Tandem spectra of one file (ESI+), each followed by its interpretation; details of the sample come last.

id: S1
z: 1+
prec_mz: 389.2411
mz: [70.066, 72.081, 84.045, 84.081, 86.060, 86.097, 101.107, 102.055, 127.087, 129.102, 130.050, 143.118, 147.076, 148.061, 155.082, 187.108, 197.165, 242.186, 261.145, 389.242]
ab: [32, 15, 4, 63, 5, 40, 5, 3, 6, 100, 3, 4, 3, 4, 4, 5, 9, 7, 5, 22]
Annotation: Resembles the [M+H]+ spectrum of Lysyl-Isoleucine (CCC(C)C(NC(=O)C(N)CCCCN)C(=O)O, m/z 260.1969); the precursor differs by +C5H7NO3. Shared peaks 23, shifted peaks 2. That gives C17H32N4O6 ([M+H]+). The scaffold is a hypothesis. Observed at 1.1 min.
Fragment ions: 70.066: C4H8N+ | 72.081: C4H10N+ | 84.045: C4H6NO+ | 84.081: C5H10N+ | 86.097: C5H12N+ | 101.107: C5H13N2+ | 102.055: C4H8NO2+ | 129.102: C6H13N2O+ | 130.050: C5H8NO3+ | 143.118: C7H15N2O+ | 147.076: C5H11N2O3+ | 148.061: C5H10NO4+ | 197.165: C11H21N2O+ (loss of C6H12N2O5) | 242.186: C12H24N3O2+ (loss of C5H9NO4) | 261.145: C11H21N2O5+ (loss of C6H12N2O) | 389.242: C17H33N4O6+ (precursor)

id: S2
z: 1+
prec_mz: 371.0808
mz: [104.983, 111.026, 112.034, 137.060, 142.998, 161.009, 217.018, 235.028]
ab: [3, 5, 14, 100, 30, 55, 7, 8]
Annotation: No annotation. Observed at 10.4 min.

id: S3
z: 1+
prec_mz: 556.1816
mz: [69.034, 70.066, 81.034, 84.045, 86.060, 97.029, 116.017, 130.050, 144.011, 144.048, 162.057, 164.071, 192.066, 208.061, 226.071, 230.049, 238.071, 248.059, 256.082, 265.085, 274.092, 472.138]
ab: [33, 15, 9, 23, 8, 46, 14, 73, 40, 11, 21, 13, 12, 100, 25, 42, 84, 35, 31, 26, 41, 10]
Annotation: C20H34N3O13S+; most likely C20H33N3O13S as [M+H]+. No structure assigned. Likely class: Carboxylic acids and derivatives. Observed at 1.9 min.
Fragment ions: 69.034: C4H5O+ | 70.066: C4H8N+ | 81.034: C5H5O+ | 84.045: C4H6NO+ | 86.060: C4H8NO+ | 97.029: C5H5O2+ | 116.017: C4H6NOS+ | 130.050: C5H8NO3+ | 144.011: C5H6NO2S+ | 144.048: C6H10NOS+ | 164.071: C9H10NO2+ | 192.066: C10H10NO3+ | 208.061: C10H10NO4+ | 226.071: C10H12NO5+ | 230.049: C9H12NO4S+ | 238.071: C11H12NO5+ | 248.059: C9H14NO5S+ | 256.082: C11H14NO6+ | 274.092: C11H16NO7+ | 472.138: C19H26N3O9S+ (loss of CH8O4)

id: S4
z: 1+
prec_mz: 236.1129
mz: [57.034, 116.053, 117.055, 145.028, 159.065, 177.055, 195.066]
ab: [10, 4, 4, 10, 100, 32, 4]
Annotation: C9H18NO6+; most likely C9H14O6 as [M+NH4]+. No structure assigned. Observed at 6.4 min.
Fragment ions: 57.034: C3H5O+ (loss of C6H13NO5) | 159.065: C7H11O4+ (loss of C2H7NO2)

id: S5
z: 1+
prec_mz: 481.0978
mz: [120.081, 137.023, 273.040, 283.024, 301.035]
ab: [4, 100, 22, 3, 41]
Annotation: C21H21O13+; most likely C21H20O13 as [M+H]+. No structure assigned. Observed at 7.0 min.
Fragment ions: 137.023: C7H5O3+ | 273.040: C14H9O6+ | 301.035: C15H9O7+ (loss of C6H12O6)

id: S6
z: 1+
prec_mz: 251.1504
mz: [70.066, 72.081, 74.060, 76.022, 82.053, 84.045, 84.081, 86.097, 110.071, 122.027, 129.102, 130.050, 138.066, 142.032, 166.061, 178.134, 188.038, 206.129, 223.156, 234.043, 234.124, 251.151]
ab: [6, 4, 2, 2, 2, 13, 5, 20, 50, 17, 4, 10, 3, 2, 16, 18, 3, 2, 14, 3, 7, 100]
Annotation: Ion formula C12H19N4O2+; adduct and structure open. Likely class: Carboxylic acids and derivatives. Possibly formed in the source. Observed at 1.4 min.
Fragment ions: 70.066: C4H8N+ (loss of C8H11N3O2) | 72.081: C4H10N+ (loss of C8H9N3O2) | 84.045: C4H6NO+ (loss of C8H13N3O) | 84.081: C5H10N+ (loss of C7H9N3O2) | 86.097: C5H12N+ (loss of C7H7N3O2) | 110.071: C5H8N3+ (loss of C7H11NO2) | 129.102: C6H13N2O+ (loss of C6H6N2O) | 138.066: C6H8N3O+ (loss of C6H11NO) | 166.061: C7H8N3O2+ (loss of C5H11N) | 178.134: C10H16N3+ (loss of C2H3NO2) | 223.156: C11H19N4O+ (loss of CO) | 234.124: C12H16N3O2+ (loss of NH3) | 251.151: C12H19N4O2+ (precursor)

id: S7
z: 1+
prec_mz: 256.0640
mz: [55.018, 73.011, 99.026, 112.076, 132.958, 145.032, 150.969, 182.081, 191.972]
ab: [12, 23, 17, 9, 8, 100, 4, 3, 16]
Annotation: Best ion formula, uncertain: C11H14NO4S+. Observed at 8.6 min.
Fragment ions: 55.018: C3H3O+ | 73.011: C3H5S+ (loss of C8H9NO4) | 99.026: C5H7S+ (loss of C6H7NO4) | 112.076: C6H10NO+ (loss of C5H4O3S) | 132.958: C3HO4S+ (loss of C8H13N) | 145.032: C6H9O2S+ (loss of C5H5NO2)

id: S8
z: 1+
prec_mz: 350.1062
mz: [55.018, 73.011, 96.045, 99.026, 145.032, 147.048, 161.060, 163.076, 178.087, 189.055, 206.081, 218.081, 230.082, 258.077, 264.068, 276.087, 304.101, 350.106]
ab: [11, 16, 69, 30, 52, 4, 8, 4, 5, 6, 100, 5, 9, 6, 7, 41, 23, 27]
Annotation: C17H20NO5S+; most likely C17H19NO5S as [M+H]+. No structure assigned. Observed at 8.4 min.
Fragment ions: 55.018: C3H3O+ | 73.011: C3H5S+ | 96.045: C5H6NO+ | 99.026: C5H7S+ | 145.032: C6H9O2S+ | 161.060: C10H9O2+ (loss of C7H11NO3S) | 178.087: C10H12NO2+ (loss of C7H8O3S) | 189.055: C11H9O3+ (loss of C6H11NO2S) | 206.081: C11H12NO3+ (loss of C6H8O2S) | 218.081: C12H12NO3+ (loss of C5H8O2S) | 230.082: C13H12NO3+ (loss of C4H8O2S) | 258.077: C14H12NO4+ (loss of C3H8OS) | 264.068: C13H14NO3S+ (loss of C4H6O2) | 276.087: C14H14NO5+ (loss of C3H6S) | 304.101: C16H18NO3S+ (loss of CH2O2) | 350.106: C17H20NO5S+ (precursor)
Chance of each structure for C17H19NO5S [M+H]+: C=CCSCC(NCc1cc(=O)oc2c(C)c(O)ccc12)C(=O)O (in silico): 0.11 | something else: 0.89

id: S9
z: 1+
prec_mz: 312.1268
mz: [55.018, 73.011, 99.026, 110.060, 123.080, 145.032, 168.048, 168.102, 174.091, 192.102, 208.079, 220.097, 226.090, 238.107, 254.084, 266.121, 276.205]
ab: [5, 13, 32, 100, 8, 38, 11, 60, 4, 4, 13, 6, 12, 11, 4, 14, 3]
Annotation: C15H22NO4S+; most likely C15H21NO4S as [M+H]+. No structure assigned. Likely class: Carboxylic acids and derivatives. Observed at 8.7 min.
Fragment ions: 55.018: C3H3O+ | 73.011: C3H5S+ | 99.026: C5H7S+ | 110.060: C6H8NO+ | 123.080: C8H11O+ (loss of C7H11NO3S) | 145.032: C6H9O2S+ (loss of C9H13NO2) | 168.048: C8H10NOS+ (loss of C7H12O3) | 168.102: C9H14NO2+ (loss of C6H8O2S) | 192.102: C11H14NO2+ (loss of C4H8O2S) | 208.079: C11H14NOS+ (loss of C4H8O3) | 220.097: C12H14NO3+ (loss of C3H8OS) | 226.090: C11H16NO2S+ (loss of C4H6O2) | 238.107: C12H16NO4+ (loss of C3H6S) | 266.121: C14H20NO2S+ (loss of CH2O2)

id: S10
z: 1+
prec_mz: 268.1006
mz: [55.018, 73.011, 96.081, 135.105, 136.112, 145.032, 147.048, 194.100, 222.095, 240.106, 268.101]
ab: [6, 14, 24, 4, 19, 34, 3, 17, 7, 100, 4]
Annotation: Best formula C13H17NO3S as [M+H]+; not identified further. Observed at 10.2 min.
Fragment ions: 55.018: C3H3O+ | 73.011: C3H5S+ (loss of C10H13NO3) | 96.081: C6H10N+ (loss of C7H8O3S) | 136.112: C9H14N+ (loss of C4H4O3S) | 145.032: C6H9O2S+ (loss of C7H9NO) | 194.100: C11H16NS+ (loss of C2H2O3) | 222.095: C12H16NOS+ (loss of CH2O2) | 240.106: C12H18NO2S+ (loss of CO) | 268.101: C13H18NO3S+ (precursor)

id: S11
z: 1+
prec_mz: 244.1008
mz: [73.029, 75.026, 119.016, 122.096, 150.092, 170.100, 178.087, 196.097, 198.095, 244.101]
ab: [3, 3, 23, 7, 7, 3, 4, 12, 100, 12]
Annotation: Ion C11H18NO3S+; neutral C11H17NO3S, RDBE 4; structure open. Observed at 7.5 min.
Fragment ions: 119.016: C4H7O2S+ (loss of C7H11NO) | 122.096: C8H12N+ (loss of C3H6O3S) | 150.092: C9H12NO+ (loss of C2H6O2S) | 196.097: C10H14NO3+ (loss of CH4S) | 198.095: C10H16NOS+ (loss of CH2O2) | 244.101: C11H18NO3S+ (precursor)

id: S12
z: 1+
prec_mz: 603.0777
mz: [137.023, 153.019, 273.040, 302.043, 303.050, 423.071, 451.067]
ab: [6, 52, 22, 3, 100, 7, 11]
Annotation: Best ion formula, uncertain: C30H19O14+. Observed at 8.3 min.
Fragment ions: 137.023: C7H5O3+ | 153.019: C7H5O4+ | 273.040: C14H9O6+ | 303.050: C15H11O7+ | 423.071: C22H15O9+ (loss of C8H4O5) | 451.067: C23H15O10+ (loss of C7H4O4)

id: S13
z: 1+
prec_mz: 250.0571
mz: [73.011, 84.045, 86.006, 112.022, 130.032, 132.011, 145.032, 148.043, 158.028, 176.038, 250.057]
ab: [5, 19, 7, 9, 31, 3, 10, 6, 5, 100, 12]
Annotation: Formula only (level 4): C9H15NO3S2, [M+H]+. Observed at 8.5 min.
Fragment ions: 73.011: C3H5S+ (loss of C6H11NO3S) | 84.045: C4H6NO+ (loss of C5H10O2S2) | 86.006: C3H4NS+ (loss of C6H12O3S) | 112.022: C5H6NS+ (loss of C4H10O3S) | 130.032: C5H8NOS+ (loss of C4H8O2S) | 145.032: C6H9O2S+ (loss of C3H7NOS) | 148.043: C5H10NO2S+ (loss of C4H6OS) | 158.028: C6H8NO2S+ (loss of C3H8OS) | 176.038: C6H10NO3S+ (loss of C3H6S) | 250.057: C9H16NO3S2+ (precursor)

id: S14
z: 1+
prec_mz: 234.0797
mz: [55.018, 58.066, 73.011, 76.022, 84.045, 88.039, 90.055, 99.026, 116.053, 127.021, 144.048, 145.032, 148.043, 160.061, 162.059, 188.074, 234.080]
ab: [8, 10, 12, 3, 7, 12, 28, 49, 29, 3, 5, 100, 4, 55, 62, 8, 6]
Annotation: C9H16NO4S+; most likely C9H15NO4S as [M+H]+. No structure assigned. Likely class: Carboxylic acids and derivatives. Observed at 6.0 min.
Fragment ions: 55.018: C3H3O+ (loss of C6H13NO3S) | 58.066: C3H8N+ (loss of C6H8O4S) | 73.011: C3H5S+ (loss of C6H11NO4) | 84.045: C4H6NO+ (loss of C5H10O3S) | 88.039: C3H6NO2+ (loss of C6H10O2S) | 90.055: C3H8NO2+ (loss of C6H8O2S) | 99.026: C5H7S+ (loss of C4H9NO4) | 116.053: C5H10NS+ (loss of C4H6O4) | 144.048: C6H10NOS+ (loss of C3H6O3) | 145.032: C6H9O2S+ (loss of C3H7NO2) | 160.061: C6H10NO4+ (loss of C3H6S) | 162.059: C6H12NO2S+ (loss of C3H4O2) | 188.074: C8H14NO2S+ (loss of CH2O2) | 234.080: C9H16NO4S+ (precursor)
Chance of each structure for C9H15NO4S [M+H]+: C=CCSCC(NC(=O)C(C)O)C(=O)O (in silico): 0.15 | something else: 0.85

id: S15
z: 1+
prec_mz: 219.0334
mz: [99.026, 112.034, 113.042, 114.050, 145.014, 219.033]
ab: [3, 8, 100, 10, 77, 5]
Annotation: Ion formula C9H15S3+; adduct and structure open. Observed at 11.4 min.
Fragment ions: 113.042: C6H9S+ (loss of C3H6S2) | 145.014: C6H9S2+ (loss of C3H6S) | 219.033: C9H15S3+ (precursor)
Chance of each structure for C9H14S3 [M+H]+: 2-[(prop-2-enyldisulfanyl)methyl]-3,4-dihydro-2H-thiopyran, C=CCSSCC1CCC=CS1: 0.20 | 3-[(prop-2-enyldisulfanyl)methyl]-3,4-dihydro-2H-thiopyran, C=CCSSCC1CC=CSC1: 0.04 | something else: 0.76

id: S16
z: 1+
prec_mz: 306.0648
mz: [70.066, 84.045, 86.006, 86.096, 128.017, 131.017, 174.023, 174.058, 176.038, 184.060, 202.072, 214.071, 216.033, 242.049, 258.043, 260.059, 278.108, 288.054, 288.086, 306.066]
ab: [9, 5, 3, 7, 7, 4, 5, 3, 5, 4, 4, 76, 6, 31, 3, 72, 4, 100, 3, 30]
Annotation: Best ion formula, uncertain: C11H16NO7S+. Likely class: Carboxylic acids and derivatives. Observed at 3.8 min.
Fragment ions: 70.066: C4H8N+ | 84.045: C4H6NO+ | 86.096: C5H12N+ | 128.017: C5H6NOS+ (loss of C6H10O6) | 174.023: C6H8NO3S+ (loss of C5H8O4) | 176.038: C6H10NO3S+ (loss of C5H6O4) | 214.071: C9H12NO5+ (loss of C2H4O2S) | 216.033: C8H10NO4S+ (loss of C3H6O3) | 242.049: C10H12NO4S+ (loss of CH2O2 + H2O) | 260.059: C10H14NO5S+ (loss of CH2O2) | 288.054: C11H14NO6S+ (loss of H2O) | 306.066: C11H16NO7S+ (precursor)

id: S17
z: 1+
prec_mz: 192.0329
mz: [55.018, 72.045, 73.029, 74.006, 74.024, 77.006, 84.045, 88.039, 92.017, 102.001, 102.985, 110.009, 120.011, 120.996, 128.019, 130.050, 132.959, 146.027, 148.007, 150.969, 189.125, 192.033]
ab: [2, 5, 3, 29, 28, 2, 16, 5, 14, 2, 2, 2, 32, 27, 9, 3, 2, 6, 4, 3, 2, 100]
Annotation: Ion formula C6H10NO4S+; adduct and structure open. Likely class: Carboxylic acids and derivatives. Observed at 7.4 min.
Fragment ions: 55.018: C3H3O+ (loss of C3H7NO3S) | 72.045: C3H6NO+ (loss of C3H4O3S) | 73.029: C3H5O2+ (loss of C3H5NO2S) | 74.006: C2H4NS+ (loss of C4H6O4) | 74.024: C2H4NO2+ (loss of C4H6O2S) | 77.006: C2H5OS+ (loss of C4H5NO3) | 84.045: C4H6NO+ (loss of C2H4O3S) | 88.039: C3H6NO2+ (loss of C3H4O2S) | 92.017: C2H6NOS+ (loss of C4H4O3) | 102.001: C3H4NOS+ (loss of C3H6O3) | 102.985: C3H3O2S+ (loss of C3H7NO2) | 120.011: C3H6NO2S+ (loss of C3H4O2) | 120.996: C3H5O3S+ (loss of C3H5NO) | 130.050: C5H8NO3+ (loss of CH2OS) | 132.959: C3HO4S+ (loss of C3H9N) | 146.027: C5H8NO2S+ (loss of CH2O2) | 148.007: C4H6NO3S+ (loss of C2H4O) | 192.033: C6H10NO4S+ (precursor)

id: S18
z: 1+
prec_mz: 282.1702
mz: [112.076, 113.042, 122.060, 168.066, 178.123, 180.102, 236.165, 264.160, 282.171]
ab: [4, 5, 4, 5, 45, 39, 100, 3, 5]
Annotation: C15H24NO4+; most likely C15H23NO4 as [M+H]+. No structure assigned. Likely class: Carboxylic acids and derivatives. Observed at 8.5 min.
Fragment ions: 112.076: C6H10NO+ (loss of C9H14O3) | 122.060: C7H8NO+ (loss of C8H16O3) | 168.066: C8H10NO3+ (loss of C7H14O) | 178.123: C11H16NO+ (loss of C4H8O3) | 180.102: C10H14NO2+ (loss of C5H10O2) | 236.165: C14H22NO2+ (loss of CH2O2) | 282.171: C15H24NO4+ (precursor)

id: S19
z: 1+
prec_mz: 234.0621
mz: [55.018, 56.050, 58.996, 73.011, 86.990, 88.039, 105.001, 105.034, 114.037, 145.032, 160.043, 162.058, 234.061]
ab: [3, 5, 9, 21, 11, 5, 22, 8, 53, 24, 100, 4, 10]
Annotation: C9H16NO2S2+; most likely C9H15NO2S2 as [M+H]+. No structure assigned. Likely class: Carboxylic acids and derivatives. Observed at 9.0 min.
Fragment ions: 56.050: C3H6N+ (loss of C6H10O2S2) | 58.996: C2H3S+ (loss of C7H13NO2S) | 73.011: C3H5S+ (loss of C6H11NO2S) | 86.990: C3H3OS+ (loss of C6H13NOS) | 88.039: C3H6NO2+ (loss of C6H10S2) | 105.001: C3H5O2S+ (loss of C6H11NS) | 105.034: C7H5O+ (loss of C2H11NOS2) | 114.037: C5H8NS+ (loss of C4H8O2S) | 145.032: C6H9O2S+ (loss of C3H7NS) | 160.043: C6H10NO2S+ (loss of C3H6S) | 162.058: C6H12NO2S+ (loss of C3H4S) | 234.061: C9H16NO2S2+ (precursor)

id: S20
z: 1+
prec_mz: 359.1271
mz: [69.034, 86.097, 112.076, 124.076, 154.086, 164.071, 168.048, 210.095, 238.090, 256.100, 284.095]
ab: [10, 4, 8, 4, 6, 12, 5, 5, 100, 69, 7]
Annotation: C15H23N2O6S+; most likely C15H22N2O6S as [M+H]+. No structure assigned. Likely class: Carboxylic acids and derivatives. Observed at 6.4 min.
Fragment ions: 69.034: C4H5O+ | 112.076: C6H10NO+ | 124.076: C7H10NO+ | 154.086: C8H12NO2+ | 164.071: C9H10NO2+ (loss of C6H13NO4S) | 168.048: C8H10NOS+ (loss of C7H13NO5) | 210.095: C11H16NOS+ (loss of C4H7NO5) | 238.090: C12H16NO2S+ (loss of C3H7NO4) | 256.100: C12H18NO3S+ (loss of C3H5NO3) | 284.095: C13H18NO4S+ (loss of C2H5NO2)

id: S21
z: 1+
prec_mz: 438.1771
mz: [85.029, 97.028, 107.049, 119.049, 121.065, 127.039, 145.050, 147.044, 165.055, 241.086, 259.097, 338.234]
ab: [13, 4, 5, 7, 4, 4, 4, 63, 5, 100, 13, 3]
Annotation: C21H28NO9+; most likely C21H24O9 as [M+NH4]+. No structure assigned. Likely class: Stilbenes. Observed at 7.5 min.
Fragment ions: 85.029: C4H5O2+ | 107.049: C7H7O+ | 119.049: C8H7O+ | 121.065: C8H9O+ | 145.050: C6H9O4+ | 147.044: C9H7O2+ | 165.055: C9H9O3+ | 241.086: C15H13O3+ (loss of C6H15NO6) | 259.097: C15H15O4+ (loss of C6H13NO5)

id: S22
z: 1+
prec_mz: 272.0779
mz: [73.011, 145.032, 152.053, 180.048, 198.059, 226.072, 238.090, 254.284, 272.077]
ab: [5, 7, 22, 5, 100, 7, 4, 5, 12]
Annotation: C12H18NO2S2+; most likely C12H17NO2S2 as [M+H]+. No structure assigned. Observed at 10.4 min.
Fragment ions: 73.011: C3H5S+ (loss of C9H13NO2S) | 145.032: C6H9O2S+ (loss of C6H9NS) | 152.053: C8H10NS+ (loss of C4H8O2S) | 180.048: C9H10NOS+ (loss of C3H8OS) | 198.059: C9H12NO2S+ (loss of C3H6S) | 226.072: C11H16NS2+ (loss of CH2O2) | 272.077: C12H18NO2S2+ (precursor)

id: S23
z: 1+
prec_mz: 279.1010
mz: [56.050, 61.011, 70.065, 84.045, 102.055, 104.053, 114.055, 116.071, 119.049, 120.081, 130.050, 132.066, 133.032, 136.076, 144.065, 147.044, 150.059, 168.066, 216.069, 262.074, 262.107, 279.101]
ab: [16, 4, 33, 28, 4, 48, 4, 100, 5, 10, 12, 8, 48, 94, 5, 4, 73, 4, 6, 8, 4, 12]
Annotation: Ion formula C10H19N2O5S+; adduct and structure open. Likely class: Carboxylic acids and derivatives. Possibly formed in the source. Observed at 1.6 min.
Fragment ions: 56.050: C3H6N+ | 70.065: C4H8N+ | 84.045: C4H6NO+ (loss of C6H13NO4S) | 102.055: C4H8NO2+ (loss of C6H11NO3S) | 104.053: C4H10NS+ (loss of C6H9NO5) | 114.055: C5H8NO2+ (loss of C5H11NO3S) | 116.071: C5H10NO2+ (loss of C5H9NO3S) | 119.049: C8H7O+ (loss of C2H12N2O4S) | 120.081: C8H10N+ (loss of C2H9NO5S) | 130.050: C5H8NO3+ (loss of C5H11NO2S) | 132.066: C5H10NO3+ (loss of C5H9NO2S) | 133.032: C5H9O2S+ (loss of C5H10N2O3) | 136.076: C8H10NO+ (loss of C2H9NO4S) | 144.065: C6H10NO3+ (loss of C4H9NO2S) | 150.059: C5H12NO2S+ (loss of C5H7NO3) | 168.066: C8H10NO3+ (loss of C2H9NO2S) | 216.069: C9H14NO3S+ (loss of CH5NO2) | 262.074: C10H16NO5S+ (loss of NH3) | 279.101: C10H19N2O5S+ (precursor)

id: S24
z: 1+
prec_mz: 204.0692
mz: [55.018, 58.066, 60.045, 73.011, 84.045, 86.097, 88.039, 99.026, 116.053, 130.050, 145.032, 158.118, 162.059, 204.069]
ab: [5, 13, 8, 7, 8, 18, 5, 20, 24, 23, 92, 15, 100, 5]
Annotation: Ion formula C8H14NO3S+; adduct and structure open. Likely class: Carboxylic acids and derivatives. Observed at 5.5 min.
Fragment ions: 55.018: C3H3O+ (loss of C5H11NO2S) | 58.066: C3H8N+ (loss of C5H6O3S) | 60.045: C2H6NO+ (loss of C6H8O2S) | 73.011: C3H5S+ (loss of C5H9NO3) | 84.045: C4H6NO+ (loss of C4H8O2S) | 86.097: C5H12N+ (loss of C3H2O3S) | 88.039: C3H6NO2+ (loss of C5H8OS) | 99.026: C5H7S+ (loss of C3H7NO3) | 116.053: C5H10NS+ (loss of C3H4O3) | 130.050: C5H8NO3+ (loss of C3H6S) | 145.032: C6H9O2S+ (loss of C2H5NO) | 162.059: C6H12NO2S+ (loss of C2H2O) | 204.069: C8H14NO3S+ (precursor)

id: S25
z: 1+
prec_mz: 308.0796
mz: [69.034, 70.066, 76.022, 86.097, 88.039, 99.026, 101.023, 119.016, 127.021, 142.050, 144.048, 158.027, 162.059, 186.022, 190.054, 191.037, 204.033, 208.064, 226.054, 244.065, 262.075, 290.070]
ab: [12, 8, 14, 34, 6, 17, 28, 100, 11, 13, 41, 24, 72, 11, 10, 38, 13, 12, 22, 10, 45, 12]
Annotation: C11H18NO7S+; most likely C11H17NO7S as [M+H]+. No structure assigned. Likely class: Carboxylic acids and derivatives. Observed at 4.2 min.
Fragment ions: 69.034: C4H5O+ | 70.066: C4H8N+ | 76.022: C2H6NS+ | 86.097: C5H12N+ | 88.039: C3H6NO2+ | 99.026: C5H7S+ | 101.023: C4H5O3+ | 119.016: C4H7O2S+ (loss of C7H11NO5) | 127.021: C6H7OS+ (loss of C5H11NO6) | 142.050: C6H8NO3+ (loss of C5H10O4S) | 144.048: C6H10NOS+ (loss of C5H8O6) | 158.027: C6H8NO2S+ (loss of C5H10O5) | 162.059: C6H12NO2S+ (loss of C5H6O5) | 186.022: C7H8NO3S+ (loss of C4H10O4) | 190.054: C7H12NO3S+ (loss of C4H6O4) | 191.037: C7H11O4S+ (loss of C4H7NO3) | 204.033: C7H10NO4S+ (loss of C4H8O3) | 208.064: C7H14NO4S+ (loss of C4H4O3) | 226.054: C10H12NO3S+ (loss of CH6O4) | 244.065: C10H14NO4S+ (loss of CH2O2 + H2O) | 262.075: C10H16NO5S+ (loss of CH2O2) | 290.070: C11H16NO6S+ (loss of H2O)
Chance of each structure for C11H17NO7S [M+H]+: CC(CSCC(NC(=O)CCC(=O)O)C(=O)O)C(=O)O (in silico): 0.23 | something else: 0.77

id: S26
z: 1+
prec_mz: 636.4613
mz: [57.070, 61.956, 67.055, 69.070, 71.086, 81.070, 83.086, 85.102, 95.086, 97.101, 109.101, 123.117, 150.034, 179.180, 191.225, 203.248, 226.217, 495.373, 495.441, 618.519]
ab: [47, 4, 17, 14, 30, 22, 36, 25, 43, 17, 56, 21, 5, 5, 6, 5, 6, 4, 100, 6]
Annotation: Lipid: PE 28:0 (C33H66NO8P, [M+H]+). Observed at 12.0 min.
Fragment ions: 57.070: C4H9+ | 67.055: C5H7+ | 69.070: C5H9+ | 71.086: C5H11+ | 81.070: C6H9+ | 83.086: C6H11+ | 85.102: C6H13+ | 95.086: C7H11+ | 97.101: C7H13+ | 109.101: C8H13+ | 123.117: C9H15+ | 179.180: C13H23+ | 226.217: C14H28NO+ | 495.441: C31H59O4+ (loss of C2H8NO4P)

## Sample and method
Organism or sample type: Bacteroides thetaiotaomicron
Instrument: Q Exactive
Sample: treatment: Onions extract; method: C18 reverse phase, positive mode, Q Exactive; strain: VPI-5482; medium: PSB; time: 72 h; extract: C18 SPE, methanol-water (1:1)
Project: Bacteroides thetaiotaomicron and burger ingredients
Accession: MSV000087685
